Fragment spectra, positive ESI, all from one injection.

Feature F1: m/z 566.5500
81.0691 1
82.0647 2
93.0699 1
95.0858 1
109.1014 1
256.2634 2
280.2998 11 C19H38N+
281.3033 2
292.2998 100 C20H38N+
293.3035 22
294.3069 2
306.3156 3
308.2957 1
310.3109 12 C20H40NO+
311.3139 3
530.5300 5 C36H68NO+ (loss of 2 H2O)
531.5336 2
548.5403 52 C36H70NO2+ (loss of H2O)
549.5436 19
550.5478 3
What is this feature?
Ion C36H72NO3+, likely [M+H]+ of C36H71NO3; structure open. RT = 20.9 min

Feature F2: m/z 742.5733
86.0967 3
95.0856 4
124.9995 3
168.0779 4
184.0728 100 C5H15NO4P+
185.0759 3
313.2733 10 C19H37O3+
601.5551 5 C40H73O3+
740.5578 3
742.5730 5 precursor
Identity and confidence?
ether phosphatidylcholine; PC O-34:3; C42H80NO7P; [M+H]+. RT = 25.0 min

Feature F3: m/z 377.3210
69.0703 6 C5H9+
81.0698 5 C6H9+
93.0709 5 C7H9+
107.0867 7 C8H11+
121.1011 5 C9H13+
142.0780 5
149.1320 6 C11H17+
157.1015 58 C12H13+
158.1049 8
159.1170 29 C12H15+
377.3211 100 precursor
What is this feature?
Ion formula C28H41+; adduct and structure open. RT = 16.0 min

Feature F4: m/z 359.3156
67.0548 3 C5H7+
71.0859 13 C5H11+
75.0441 3 C3H7O2+
81.0699 16 C6H9+
83.0857 7 C6H11+
85.1014 18 C6H13+
95.0856 39 C7H11+
96.0894 3
97.1015 16 C7H13+
99.1172 2 C7H15+
109.1013 23 C8H13+
110.1049 3
111.1170 9 C8H15+
113.1324 3
123.1169 13 C9H15+
125.1323 4 C9H17+
127.1488 3
137.1328 10 C10H17+
141.1636 2
151.1487 4 C11H19+
165.1643 3 C12H21+
249.2576 8 C18H33+
267.2684 88 C18H35O+ (loss of C3H8O3)
268.2718 19
285.2787 10 C18H37O2+ (loss of C3H6O2)
341.3051 100 C21H41O3+ (loss of H2O)
342.3083 23
343.3109 3
Best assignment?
[M+H]+ of C21H42O4. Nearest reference: MG 18:0; the fit is partial. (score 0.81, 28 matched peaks). RT = 15.5 min

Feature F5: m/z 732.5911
86.0968 3
104.1068 11 C5H14NO+
115.1231 4
117.1386 2
124.9995 3
132.1018 3
184.0731 100 C5H15NO4P+
185.0761 6
186.0770 1
730.6188 10
732.5900 22 precursor
Which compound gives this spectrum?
ether phosphatidylcholine; PC O-33:1; C41H82NO7P; [M+H]+. RT = 17.2 min

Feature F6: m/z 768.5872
124.9996 5 C2H6O4P+
146.9816 7
184.0732 100 C5H15NO4P+
313.2736 5 C19H37O3+
768.5883 11 precursor
What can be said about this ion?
Ion formula C44H83NO7P+; adduct and structure open. Class: Glycerophospholipids. RT = 24.9 min

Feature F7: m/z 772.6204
184.0729 100 C5H15NO4P+
185.0763 5
186.0769 6
204.0866 13
366.1382 8
772.6202 12 precursor
Which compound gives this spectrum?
ether phosphatidylcholine; PC O-36:2; C44H86NO7P; [M+H]+. RT = 24.4 min

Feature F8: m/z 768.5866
83.0853 5 C6H11+
86.0965 8 C5H12N+
97.1009 7 C7H13+
111.1160 4 C8H15+
124.9987 5 C2H6O4P+
146.9815 19
184.0728 100 C5H15NO4P+
313.2721 5 C19H37O3+
437.2041 4
766.5701 4
768.5891 27 precursor
Best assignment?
Ion formula C44H83NO7P+; adduct and structure open. Class: Glycerophospholipids. RT = 21.6 min

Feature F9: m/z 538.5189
252.2683 9 C17H34N+
264.2682 100 C18H34N+
265.2714 21
282.2787 13 C18H36NO+
292.2993 6 C20H38N+
502.4971 5 C34H64NO+ (loss of 2 H2O)
520.5079 46 C34H66NO2+ (loss of H2O)
521.5114 20
What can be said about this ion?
Cer 18:1;O2/16:0, C34H67NO3, [M+H]+; ceramide by its class-specific fragments. RT = 19.6 min

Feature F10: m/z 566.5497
82.0650 1
109.1009 1
256.2628 1
280.3000 11 C19H38N+
281.3032 2
292.2998 100 C20H38N+
293.3032 22
294.3072 2
308.2951 2
310.3105 13 C20H40NO+
311.3140 3
530.5298 4 C36H68NO+ (loss of 2 H2O)
531.5353 2
548.5406 46 C36H70NO2+ (loss of H2O)
549.5439 18
550.5471 4
What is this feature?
Ion C36H72NO3+, likely [M+H]+ of C36H71NO3; structure open. RT = 21.4 min

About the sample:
Sample origin: Leucetta (sponge)
Material: frozen sponge tissue
Setting: Solomon Islands
Method: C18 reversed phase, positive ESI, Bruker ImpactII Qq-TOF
Extract: dichloromethane-methanol (1:1)
Project: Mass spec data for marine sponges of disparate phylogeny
